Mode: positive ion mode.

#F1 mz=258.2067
81.0701 → 0.10 [C6H9+]; 95.0856 → 0.08 [C7H11+]; 97.1013 → 0.07 [C7H13+]; 107.0858 → 0.12 [C8H11+]; 111.0808 → 0.06 [C7H11O+]
121.1015 → 0.06 [C9H13+]; 135.1172 → 0.07 [C10H15+]; 163.1483 → 0.23 [C12H19+ loss of C2H9NO3]; 173.1327 → 0.06 [C13H17+ loss of CH11NO3]; 180.1749 → 0.18 [C12H22N+ loss of C2H6O3]
181.1590 → 0.15 [C12H21O+ loss of C2H7NO2]; 208.1700 → 0.07 [C13H22NO+ loss of CH6O2]; 226.1803 → 1.00 [C13H24NO2+ loss of CH4O]; 227.1833 → 0.08
Call: Ion C14H28NO3+, likely [M+H]+ of C14H27NO3; structure open. Class: Fatty Acyls. Estimated probability 0.96. RT = 5.5 min.
Chance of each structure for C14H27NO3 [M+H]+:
- COC(=O)CCCCCCCCCCCC(N)=O (in silico): 9%
- 14-amino-14-oxotetradecanoic acid, NC(=O)CCCCCCCCCCCCC(=O)O (in silico): 3%
- none of these: 88%

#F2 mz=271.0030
72.0447 → 1.00 [C3H6NO+]; 90.9766 → 0.06; 107.0858 → 0.03; 109.1015 → 0.05; 121.1016 → 0.04
135.0033 → 0.03; 191.1796 → 0.03; 192.1391 → 0.04; 192.9115 → 0.03; 219.1752 → 0.05
225.9458 → 0.05; 237.1848 → 0.13; 255.1969 → 0.03; 271.0029 → 0.17 [precursor]
Call: Ion C10H11N2OS3+, likely [M+H]+ of C10H10N2OS3; structure open. Class: Benzothiazoles. Estimated probability 0.91. RT = 5.6 min.
Chance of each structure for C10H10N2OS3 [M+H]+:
- CN(C)C(=O)SSc1nc2ccccc2s1 (in silico): 20%
- none of these: 80%

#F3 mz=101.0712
56.0500 → 0.06 [C3H6N+ loss of CH3NO]; 58.0293 → 0.02; 58.0657 → 0.14 [C3H8N+ loss of HNCO]; 59.0609 → 1.00 [C2H7N2+ loss of C2H2O]; 60.0449 → 0.16 [C2H6NO+ loss of C2H3N]
60.0642 → 0.03; 72.0812 → 0.04; 74.0968 → 0.10; 84.0810 → 0.07; 101.0712 → 0.07 [precursor]
Call: Ion C4H9N2O+, likely [M+H]+ of C4H8N2O; structure open. Estimated probability 0.81. RT = 8.4 min

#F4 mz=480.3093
62.0605 → 0.30 [C2H8NO+]; 69.0703 → 0.09 [C5H9+]; 81.0699 → 0.09 [C6H9+]; 83.0858 → 0.14 [C6H11+]; 90.9768 → 0.12
91.8899 → 0.08; 121.1014 → 0.09 [C9H13+]; 155.0107 → 0.11 [C3H8O5P+]; 201.1089 → 0.06; 226.8015 → 0.07
265.2527 → 0.06 [C18H33O+]; 308.2953 → 0.17 [C20H38NO+]; 339.2898 → 1.00 [C21H39O3+]; 340.2935 → 0.34
Call: lysophosphatidylethanolamine; LPE 18:1; C23H46NO7P; [M+H]+. RT = 6.2 min

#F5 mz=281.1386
57.0704 → 0.36 [C4H9+]; 60.0449 → 0.42; 69.0339 → 0.24 [C4H5O+]; 69.0702 → 0.49 [C5H9+]; 71.0858 → 0.27 [C5H11+]
82.9452 → 0.37; 83.0857 → 0.33 [C6H11+]; 97.1013 → 0.41 [C7H13+]; 107.0857 → 0.29 [C8H11+]; 135.0808 → 1.00 [C9H11O+]
225.1025 → 0.32; 235.1328 → 0.44 [C14H19O3+ loss of CH2O2]; 239.1184 → 0.28; 240.2687 → 0.45
Call: Composition C15H21O5+; not identified further. Estimated probability 0.98. RT = 5.8 min

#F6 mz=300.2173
95.0857 → 0.09 [C7H11+]; 96.9220 → 0.10; 100.0758 → 0.38; 101.0792 → 0.10; 109.1014 → 0.12 [C8H13+]
112.0998 → 0.19; 149.1329 → 0.13 [C11H17+]; 195.1386 → 1.00 [C12H19O2+]; 196.1419 → 0.18; 209.1177 → 0.08
243.0329 → 0.09; 283.0284 → 0.10; 283.1907 → 0.89 [C16H27O4+ loss of NH3]; 284.1941 → 0.13
Call: Composition C16H30NO4+; not identified further. Estimated probability 1.00. RT = 6.3 min

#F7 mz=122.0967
61.0402 → 0.03; 81.0701 → 0.07 [C6H9+ loss of C2H3N]; 84.0674 → 0.03; 95.0857 → 0.05 [C7H11+ loss of HCN]; 100.0244 → 0.06
122.0967 → 1.00 [precursor]
Call: Composition C8H12N+; not identified further. Estimated probability 0.97. RT = 10.8 min

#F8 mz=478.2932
63.9198 → 0.07; 67.0547 → 0.12 [C5H7+]; 69.0703 → 0.17 [C5H9+]; 81.0701 → 0.15 [C6H9+]; 90.9768 → 0.10
95.0857 → 0.16 [C7H11+]; 97.1013 → 0.07 [C7H13+]; 104.8534 → 0.07; 109.1015 → 0.16 [C8H13+]; 121.1017 → 0.07 [C9H13+]
145.9905 → 0.06; 337.2741 → 1.00 [C21H37O3+]; 338.2776 → 0.25; 368.8709 → 0.07
Call: Lipid: LPE 18:2 (C23H44NO7P, [M+H]+). RT = 5.8 min

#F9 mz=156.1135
69.0451 → 0.43 [C3H5N2+ loss of C4H9NO]; 70.0655 → 0.09 [C4H8N+ loss of C3H6N2O]; 72.0811 → 0.07 [C4H10N+ loss of C3H4N2O]; 87.0554 → 0.07 [C3H7N2O+ loss of C4H7N]; 97.0762 → 0.11 [C5H9N2+ loss of C2H5NO]
98.0967 → 0.05 [C6H12N+ loss of CH2N2O]; 110.0715 → 1.00 [C5H8N3+ loss of C2H6O]; 111.0749 → 0.07; 111.0919 → 0.11 [C6H11N2+ loss of CH3NO]; 112.0871 → 0.10 [C5H10N3+ loss of C2H4O]
113.1075 → 0.04 [C6H13N2+ loss of HNCO]; 114.1028 → 0.16 [C5H12N3+ loss of C2H2O]; 138.1031 → 0.07 [C7H12N3+ loss of H2O]; 156.1133 → 0.04 [precursor]
Call: Ion C7H14N3O+, likely [M+H]+ of C7H13N3O; structure open. Estimated probability 0.84. RT = 8.1 min

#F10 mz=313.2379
57.0704 → 0.16 [C4H9+]; 64.9779 → 0.15; 71.0496 → 0.17 [C4H7O+]; 85.0651 → 0.24 [C5H9O+]; 90.9768 → 0.40
95.0856 → 0.23 [C7H11+]; 97.0650 → 0.16 [C6H9O+]; 107.0858 → 0.15 [C8H11+]; 121.1015 → 0.16 [C9H13+]; 149.0601 → 0.38 [C9H9O2+]
248.9011 → 0.13; 277.2169 → 0.41 [C18H29O2+ loss of 2 H2O]; 279.2317 → 0.20; 295.2271 → 1.00 [C18H31O3+ loss of H2O]
Call: Composition C18H33O4+; not identified further. Estimated probability 1.00. RT = 6.1 min

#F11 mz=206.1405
95.0606 → 0.27 [C5H7N2+]; 97.0762 → 0.28 [C5H9N2+]; 110.0715 → 0.26 [C5H8N3+ loss of C5H8N2]; 112.0872 → 0.29 [C5H10N3+ loss of C5H6N2]; 122.0716 → 0.53 [C6H8N3+ loss of C4H8N2]
124.0873 → 0.40 [C6H10N3+ loss of C4H6N2]; 137.0826 → 0.64 [C6H9N4+ loss of C4H7N]; 148.0873 → 0.38 [C8H10N3+ loss of C2H6N2]; 161.0824 → 0.29 [C8H9N4+ loss of C2H7N]; 163.0982 → 0.42 [C8H11N4+ loss of C2H5N]
164.0933 → 1.00 [C7H10N5+ loss of C3H6]; 165.1139 → 0.50 [C8H13N4+ loss of C2H3N]; 179.0930 → 0.27; 206.1405 → 0.60 [precursor]
Call: Ion formula probably C10H16N5+. Estimated probability 0.68. RT = 7.9 min

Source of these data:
Species: Rattus norvegicus
MS platform: Q Exactive
Sample: sex: male
Study: Nicotine Feeding Response Metabolomics
Repository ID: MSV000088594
